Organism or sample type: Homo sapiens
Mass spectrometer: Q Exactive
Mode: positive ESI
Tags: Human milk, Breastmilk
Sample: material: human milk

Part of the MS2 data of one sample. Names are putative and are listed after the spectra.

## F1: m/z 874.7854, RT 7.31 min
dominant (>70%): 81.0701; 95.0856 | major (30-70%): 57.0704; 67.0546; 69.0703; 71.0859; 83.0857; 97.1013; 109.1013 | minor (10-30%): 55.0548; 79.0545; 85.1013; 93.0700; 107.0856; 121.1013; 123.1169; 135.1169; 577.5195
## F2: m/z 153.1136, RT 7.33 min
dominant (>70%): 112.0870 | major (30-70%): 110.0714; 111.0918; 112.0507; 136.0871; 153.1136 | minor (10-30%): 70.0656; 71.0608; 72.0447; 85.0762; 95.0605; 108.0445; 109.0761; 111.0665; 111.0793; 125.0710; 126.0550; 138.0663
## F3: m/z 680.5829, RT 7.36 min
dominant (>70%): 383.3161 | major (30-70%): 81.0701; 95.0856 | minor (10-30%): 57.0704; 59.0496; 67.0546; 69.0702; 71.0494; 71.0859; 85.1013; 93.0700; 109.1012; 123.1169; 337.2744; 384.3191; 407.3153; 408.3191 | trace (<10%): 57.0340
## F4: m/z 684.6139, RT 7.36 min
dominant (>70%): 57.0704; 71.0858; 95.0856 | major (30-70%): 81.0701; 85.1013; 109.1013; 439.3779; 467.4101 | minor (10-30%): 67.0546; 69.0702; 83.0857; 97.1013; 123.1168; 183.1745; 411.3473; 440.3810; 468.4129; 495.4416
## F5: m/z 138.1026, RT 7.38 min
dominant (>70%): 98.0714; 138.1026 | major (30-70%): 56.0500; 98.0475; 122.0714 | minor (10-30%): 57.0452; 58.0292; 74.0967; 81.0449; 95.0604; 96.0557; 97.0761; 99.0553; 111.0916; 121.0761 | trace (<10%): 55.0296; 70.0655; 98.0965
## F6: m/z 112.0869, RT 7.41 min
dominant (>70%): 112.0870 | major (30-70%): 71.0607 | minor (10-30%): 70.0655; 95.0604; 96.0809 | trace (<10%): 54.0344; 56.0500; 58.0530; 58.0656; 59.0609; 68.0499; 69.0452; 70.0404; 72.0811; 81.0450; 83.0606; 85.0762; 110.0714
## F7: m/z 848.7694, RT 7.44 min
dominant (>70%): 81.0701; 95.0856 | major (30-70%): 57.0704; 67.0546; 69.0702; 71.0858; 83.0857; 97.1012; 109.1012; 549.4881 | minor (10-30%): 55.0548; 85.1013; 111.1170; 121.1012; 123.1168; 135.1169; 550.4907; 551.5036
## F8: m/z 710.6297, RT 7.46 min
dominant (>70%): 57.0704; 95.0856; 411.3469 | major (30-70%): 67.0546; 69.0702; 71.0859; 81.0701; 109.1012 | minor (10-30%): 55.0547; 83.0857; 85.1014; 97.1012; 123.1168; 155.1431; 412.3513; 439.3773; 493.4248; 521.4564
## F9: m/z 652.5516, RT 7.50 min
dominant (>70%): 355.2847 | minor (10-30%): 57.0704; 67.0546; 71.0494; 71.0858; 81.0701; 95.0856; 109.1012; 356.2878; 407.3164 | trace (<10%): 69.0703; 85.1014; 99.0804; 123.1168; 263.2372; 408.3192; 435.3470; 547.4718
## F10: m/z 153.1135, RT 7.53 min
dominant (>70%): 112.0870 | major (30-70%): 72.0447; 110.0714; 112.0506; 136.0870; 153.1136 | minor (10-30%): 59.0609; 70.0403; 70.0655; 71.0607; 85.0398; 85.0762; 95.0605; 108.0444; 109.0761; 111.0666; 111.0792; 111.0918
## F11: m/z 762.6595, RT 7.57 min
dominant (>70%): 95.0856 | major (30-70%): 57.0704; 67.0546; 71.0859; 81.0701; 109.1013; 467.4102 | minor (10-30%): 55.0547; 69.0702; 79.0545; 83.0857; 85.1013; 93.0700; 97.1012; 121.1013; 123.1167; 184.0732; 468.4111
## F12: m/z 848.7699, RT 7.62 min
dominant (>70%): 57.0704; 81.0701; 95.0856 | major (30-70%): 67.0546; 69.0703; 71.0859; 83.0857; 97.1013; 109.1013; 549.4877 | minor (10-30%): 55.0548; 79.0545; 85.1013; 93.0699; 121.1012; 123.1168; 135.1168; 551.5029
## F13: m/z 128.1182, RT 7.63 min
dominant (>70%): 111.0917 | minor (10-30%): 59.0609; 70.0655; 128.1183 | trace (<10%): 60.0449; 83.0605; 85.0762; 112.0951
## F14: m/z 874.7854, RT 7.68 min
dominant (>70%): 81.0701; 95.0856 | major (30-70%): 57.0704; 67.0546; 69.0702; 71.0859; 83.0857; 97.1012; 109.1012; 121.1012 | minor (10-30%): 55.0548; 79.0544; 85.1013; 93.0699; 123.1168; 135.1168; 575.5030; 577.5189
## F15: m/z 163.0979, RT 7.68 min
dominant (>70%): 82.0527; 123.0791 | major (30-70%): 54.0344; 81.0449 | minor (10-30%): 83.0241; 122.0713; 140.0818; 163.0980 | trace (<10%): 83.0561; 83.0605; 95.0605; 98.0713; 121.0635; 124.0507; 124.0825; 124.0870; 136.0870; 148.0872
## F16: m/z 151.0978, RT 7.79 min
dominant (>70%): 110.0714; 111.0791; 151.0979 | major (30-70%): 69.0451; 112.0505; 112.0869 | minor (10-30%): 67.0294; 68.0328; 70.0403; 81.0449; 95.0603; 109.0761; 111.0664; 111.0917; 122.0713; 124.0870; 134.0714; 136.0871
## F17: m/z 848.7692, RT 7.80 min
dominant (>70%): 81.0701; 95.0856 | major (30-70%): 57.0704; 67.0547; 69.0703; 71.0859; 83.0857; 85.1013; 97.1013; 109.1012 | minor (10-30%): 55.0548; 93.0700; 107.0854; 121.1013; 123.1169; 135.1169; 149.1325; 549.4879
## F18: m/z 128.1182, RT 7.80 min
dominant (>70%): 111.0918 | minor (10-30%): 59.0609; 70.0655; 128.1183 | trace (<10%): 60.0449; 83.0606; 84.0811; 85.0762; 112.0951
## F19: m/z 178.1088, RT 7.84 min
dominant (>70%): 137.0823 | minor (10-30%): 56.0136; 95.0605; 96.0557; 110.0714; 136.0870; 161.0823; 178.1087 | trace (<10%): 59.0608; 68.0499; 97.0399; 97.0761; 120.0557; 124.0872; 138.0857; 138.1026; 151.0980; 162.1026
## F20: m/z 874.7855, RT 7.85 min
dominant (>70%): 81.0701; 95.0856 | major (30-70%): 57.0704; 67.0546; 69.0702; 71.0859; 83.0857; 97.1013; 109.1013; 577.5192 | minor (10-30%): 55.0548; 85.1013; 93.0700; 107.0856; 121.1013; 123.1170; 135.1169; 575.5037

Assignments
F1 (874.7854): Lipid: TG 52:3 (C55H100O6, [M+NH4]+).
Peaks:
m/z 577.5195 C37H69O4+
m/z 135.1169 C10H15+
m/z 123.1169 C9H15+
m/z 121.1013 C9H13+
m/z 109.1013 C8H13+
m/z 107.0856 C8H11+
m/z 97.1013 C7H13+
m/z 95.0856 C7H11+
m/z 93.0700 C7H9+
m/z 85.1013 C6H13+
m/z 83.0857 C6H11+
m/z 81.0701 C6H9+
m/z 79.0545 C6H7+
m/z 71.0859 C5H11+
m/z 69.0703 C5H9+
m/z 67.0546 C5H7+
m/z 57.0704 C4H9+
m/z 55.0548 C4H7+
F2 (153.1136): The ion is C7H13N4+.
Peaks:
m/z 153.1136 precursor
m/z 136.0871 C7H10N3+ loss of NH3
m/z 112.0870 C5H10N3+ loss of C2H3N
m/z 111.0918 C6H11N2+ loss of CH2N2
m/z 111.0665 C4H7N4+ loss of C3H6
m/z 110.0714 C5H8N3+ loss of C2H5N
m/z 109.0761 C6H9N2+ loss of CH4N2
m/z 95.0605 C5H7N2+ loss of C2H6N2
m/z 85.0762 C4H9N2+ loss of C3H4N2
m/z 71.0608 C3H7N2+ loss of C4H6N2
m/z 70.0656 C4H8N+ loss of C3H5N3
F3 (680.5829): C41H78NO6+; most likely C41H74O6 as [M+NH4]+. No structure assigned.
Peaks:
m/z 407.3153 C25H43O4+
m/z 383.3161 C23H43O4+
m/z 337.2744 C21H37O3+
m/z 123.1169 C9H15+
m/z 109.1012 C8H13+
m/z 95.0856 C7H11+
m/z 93.0700 C7H9+
m/z 85.1013 C6H13+
m/z 81.0701 C6H9+
m/z 71.0859 C5H11+
m/z 71.0494 C4H7O+
m/z 69.0702 C5H9+
m/z 67.0546 C5H7+
m/z 59.0496 C3H7O+
m/z 57.0704 C4H9+
m/z 57.0340 C3H5O+
F4 (684.6139): triacylglycerol; TG 38:0; C41H78O6; [M+NH4]+. Only the total of carbons and double bonds is known.
Peaks:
m/z 495.4416 C31H59O4+
m/z 467.4101 C29H55O4+
m/z 439.3779 C27H51O4+
m/z 411.3473 C25H47O4+
m/z 183.1745 C12H23O+
m/z 123.1168 C9H15+
m/z 109.1013 C8H13+
m/z 97.1013 C7H13+
m/z 95.0856 C7H11+
m/z 85.1013 C6H13+
m/z 83.0857 C6H11+
m/z 81.0701 C6H9+
m/z 71.0858 C5H11+
m/z 69.0702 C5H9+
m/z 67.0546 C5H7+
m/z 57.0704 C4H9+
F5 (138.1026): The ion is C7H12N3+.
Peaks:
m/z 138.1026 precursor
m/z 122.0714 C6H8N3+ loss of CH4
m/z 121.0761 C7H9N2+ loss of NH3
m/z 111.0916 C6H11N2+ loss of HCN
m/z 98.0965 C6H12N+ loss of CN2
m/z 98.0714 C4H8N3+ loss of C3H4
m/z 97.0761 C5H9N2+ loss of C2H3N
m/z 96.0557 C4H6N3+ loss of C3H6
m/z 95.0604 C5H7N2+ loss of C2H5N
m/z 81.0449 C4H5N2+ loss of C3H7N
m/z 70.0655 C4H8N+ loss of C3H4N2
m/z 57.0452 C2H5N2+ loss of C5H7N
m/z 56.0500 C3H6N+ loss of C4H6N2
m/z 55.0296 C2H3N2+ loss of C5H9N
F6 (112.0869): The ion is C5H10N3+.
Peaks:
m/z 112.0870 precursor
m/z 95.0604 C5H7N2+ loss of NH3
m/z 85.0762 C4H9N2+ loss of HCN
m/z 83.0606 C4H7N2+ loss of CH3N
m/z 81.0450 C4H5N2+ loss of CH5N
m/z 72.0811 C4H10N+ loss of CN2
m/z 71.0607 C3H7N2+ loss of C2H3N
m/z 70.0655 C4H8N+ loss of CH2N2
m/z 69.0452 C3H5N2+ loss of C2H5N
m/z 68.0499 C4H6N+ loss of CH4N2
m/z 59.0609 C2H7N2+ loss of C3H3N
m/z 58.0656 C3H8N+ loss of C2H2N2
m/z 56.0500 C3H6N+ loss of C2H4N2
m/z 54.0344 C3H4N+ loss of C2H6N2
F7 (848.7694): [M+NH4]+ of TG 50:2, C53H98O6 (rule-based lipid annotation).
Peaks:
m/z 551.5036 C35H67O4+
m/z 549.4881 C35H65O4+
m/z 135.1169 C10H15+
m/z 123.1168 C9H15+
m/z 121.1012 C9H13+
m/z 111.1170 C8H15+
m/z 109.1012 C8H13+
m/z 97.1012 C7H13+
m/z 95.0856 C7H11+
m/z 85.1013 C6H13+
m/z 83.0857 C6H11+
m/z 81.0701 C6H9+
m/z 71.0858 C5H11+
m/z 69.0702 C5H9+
m/z 67.0546 C5H7+
m/z 57.0704 C4H9+
m/z 55.0548 C4H7+
F8 (710.6297): triacylglycerol; TG 40:1; C43H80O6; [M+NH4]+. Sum composition; the individual chains are not resolved.
Peaks:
m/z 521.4564 C33H61O4+
m/z 493.4248 C31H57O4+
m/z 439.3773 C27H51O4+
m/z 411.3469 C25H47O4+
m/z 155.1431 C10H19O+
m/z 123.1168 C9H15+
m/z 109.1012 C8H13+
m/z 97.1012 C7H13+
m/z 95.0856 C7H11+
m/z 85.1014 C6H13+
m/z 83.0857 C6H11+
m/z 81.0701 C6H9+
m/z 71.0859 C5H11+
m/z 69.0702 C5H9+
m/z 67.0546 C5H7+
m/z 57.0704 C4H9+
m/z 55.0547 C4H7+
F9 (652.5516): triacylglycerol; TG 36:2; C39H70O6; [M+NH4]+.
Peaks:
m/z 547.4718 C35H63O4+
m/z 435.3470 C27H47O4+
m/z 407.3164 C25H43O4+
m/z 355.2847 C21H39O4+
m/z 263.2372 C18H31O+
m/z 123.1168 C9H15+
m/z 109.1012 C8H13+
m/z 99.0804 C6H11O+
m/z 95.0856 C7H11+
m/z 85.1014 C6H13+
m/z 81.0701 C6H9+
m/z 71.0858 C5H11+
m/z 71.0494 C4H7O+
m/z 69.0703 C5H9+
m/z 67.0546 C5H7+
m/z 57.0704 C4H9+
F10 (153.1135): The ion is C7H13N4+.
Peaks:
m/z 153.1136 precursor
m/z 136.0870 C7H10N3+ loss of NH3
m/z 112.0870 C5H10N3+ loss of C2H3N
m/z 111.0918 C6H11N2+ loss of CH2N2
m/z 111.0666 C4H7N4+ loss of C3H6
m/z 110.0714 C5H8N3+ loss of C2H5N
m/z 109.0761 C6H9N2+ loss of CH4N2
m/z 95.0605 C5H7N2+ loss of C2H6N2
m/z 85.0762 C4H9N2+ loss of C3H4N2
m/z 71.0607 C3H7N2+ loss of C4H6N2
m/z 70.0655 C4H8N+ loss of C3H5N3
m/z 59.0609 C2H7N2+ loss of C5H6N2
F11 (762.6595): C47H88NO6+; most likely C47H84O6 as [M+NH4]+. No structure assigned. Class: Glycerolipids. Estimated probability 0.98.
Peaks:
m/z 467.4102 C29H55O4+
m/z 184.0732 C9H12O4+•
m/z 123.1167 C9H15+
m/z 121.1013 C9H13+
m/z 109.1013 C8H13+
m/z 97.1012 C7H13+
m/z 95.0856 C7H11+
m/z 93.0700 C7H9+
m/z 85.1013 C6H13+
m/z 83.0857 C6H11+
m/z 81.0701 C6H9+
m/z 79.0545 C6H7+
m/z 71.0859 C5H11+
m/z 69.0702 C5H9+
m/z 67.0546 C5H7+
m/z 57.0704 C4H9+
m/z 55.0547 C4H7+
F12 (848.7699): Best ion formula, uncertain: C53H102NO6+.
Peaks:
m/z 551.5029 C35H67O4+
m/z 549.4877 C35H65O4+
m/z 135.1168 C10H15+
m/z 123.1168 C9H15+
m/z 121.1012 C9H13+
m/z 109.1013 C8H13+
m/z 97.1013 C7H13+
m/z 95.0856 C7H11+
m/z 93.0699 C7H9+
m/z 85.1013 C6H13+
m/z 83.0857 C6H11+
m/z 81.0701 C6H9+
m/z 79.0545 C6H7+
m/z 71.0859 C5H11+
m/z 69.0703 C5H9+
m/z 67.0546 C5H7+
m/z 57.0704 C4H9+
m/z 55.0548 C4H7+
F13 (128.1182): The ion is C6H14N3+.
Peaks:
m/z 128.1183 precursor
m/z 111.0917 C6H11N2+ loss of NH3
m/z 85.0762 C4H9N2+ loss of C2H5N
m/z 83.0605 C4H7N2+ loss of C2H7N
m/z 70.0655 C4H8N+ loss of C2H6N2
m/z 59.0609 C2H7N2+ loss of C4H7N
Chance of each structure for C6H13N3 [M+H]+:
2-(2-methyl-4,5-dihydroimidazol-1-yl)ethanamine, CC1=NCCN1CCN 0.10
other 0.90
F14 (874.7854): [M+NH4]+ of TG 52:3, C55H100O6 (rule-based lipid annotation).
Peaks:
m/z 577.5189 C37H69O4+
m/z 575.5030 C37H67O4+
m/z 135.1168 C10H15+
m/z 123.1168 C9H15+
m/z 121.1012 C9H13+
m/z 109.1012 C8H13+
m/z 97.1012 C7H13+
m/z 95.0856 C7H11+
m/z 93.0699 C7H9+
m/z 85.1013 C6H13+
m/z 83.0857 C6H11+
m/z 81.0701 C6H9+
m/z 79.0544 C6H7+
m/z 71.0859 C5H11+
m/z 69.0702 C5H9+
m/z 67.0546 C5H7+
m/z 57.0704 C4H9+
m/z 55.0548 C4H7+
F15 (163.0979): The ion is C8H11N4+. Estimated probability 1.00.
Peaks:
m/z 163.0980 precursor
m/z 136.0870 C7H10N3+ loss of HCN
m/z 124.0870 C6H10N3+ loss of C2HN
m/z 123.0791 C6H9N3+•
m/z 122.0713 C6H8N3+ loss of C2H3N
m/z 81.0449 C4H5N2+ loss of C4H6N2
m/z 54.0344 C3H4N+
F16 (151.0978): The ion is C7H11N4+. Estimated probability 0.99.
Peaks:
m/z 151.0979 precursor
m/z 134.0714 C7H8N3+ loss of NH3
m/z 124.0870 C6H10N3+ loss of HCN
m/z 122.0713 C6H8N3+ loss of CH3N
m/z 112.0869 C5H10N3+ loss of C2HN
m/z 111.0917 C6H11N2+ loss of CN2
m/z 111.0664 C4H7N4+ loss of C3H4
m/z 110.0714 C5H8N3+ loss of C2H3N
m/z 109.0761 C6H9N2+ loss of CH2N2
m/z 95.0603 C5H7N2+ loss of C2H4N2
m/z 81.0449 C4H5N2+ loss of C3H6N2
m/z 69.0451 C3H5N2+ loss of C4H6N2
m/z 67.0294 C3H3N2+ loss of C4H8N2
F17 (848.7692): Best ion formula, uncertain: C53H102NO6+.
Peaks:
m/z 549.4879 C35H65O4+
m/z 149.1325 C11H17+
m/z 135.1169 C10H15+
m/z 123.1169 C9H15+
m/z 121.1013 C9H13+
m/z 109.1012 C8H13+
m/z 107.0854 C8H11+
m/z 97.1013 C7H13+
m/z 95.0856 C7H11+
m/z 93.0700 C7H9+
m/z 85.1013 C6H13+
m/z 83.0857 C6H11+
m/z 81.0701 C6H9+
m/z 71.0859 C5H11+
m/z 69.0703 C5H9+
m/z 67.0547 C5H7+
m/z 57.0704 C4H9+
m/z 55.0548 C4H7+
F18 (128.1182): The ion is C6H14N3+.
Peaks:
m/z 128.1183 precursor
m/z 111.0918 C6H11N2+ loss of NH3
m/z 85.0762 C4H9N2+ loss of C2H5N
m/z 83.0606 C4H7N2+ loss of C2H7N
m/z 70.0655 C4H8N+ loss of C2H6N2
m/z 59.0609 C2H7N2+ loss of C4H7N
Chance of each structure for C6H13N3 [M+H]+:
2-(2-methyl-4,5-dihydroimidazol-1-yl)ethanamine, CC1=NCCN1CCN 0.10
other 0.90
F19 (178.1088): The ion is C8H12N5+.
Peaks:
m/z 178.1087 precursor
m/z 161.0823 C8H9N4+ loss of NH3
m/z 151.0980 C7H11N4+ loss of HCN
m/z 138.1026 C7H12N3+ loss of CN2
m/z 137.0823 C6H9N4+ loss of C2H3N
m/z 136.0870 C7H10N3+ loss of CH2N2
m/z 124.0872 C6H10N3+ loss of C2H2N2
m/z 120.0557 C6H6N3+ loss of C2H6N2
m/z 110.0714 C5H8N3+ loss of C3H4N2
m/z 97.0761 C5H9N2+ loss of C3H3N3
m/z 96.0557 C4H6N3+ loss of C4H6N2
m/z 95.0605 C5H7N2+ loss of C3H5N3
m/z 68.0499 C4H6N+
m/z 59.0608 C2H7N2+
F20 (874.7855): Level 3: TG 52:3 | C55H100O6 | [M+NH4]+.
Peaks:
m/z 577.5192 C37H69O4+
m/z 575.5037 C37H67O4+
m/z 135.1169 C10H15+
m/z 123.1170 C9H15+
m/z 121.1013 C9H13+
m/z 109.1013 C8H13+
m/z 107.0856 C8H11+
m/z 97.1013 C7H13+
m/z 95.0856 C7H11+
m/z 93.0700 C7H9+
m/z 85.1013 C6H13+
m/z 83.0857 C6H11+
m/z 81.0701 C6H9+
m/z 71.0859 C5H11+
m/z 69.0702 C5H9+
m/z 67.0546 C5H7+
m/z 57.0704 C4H9+
m/z 55.0548 C4H7+
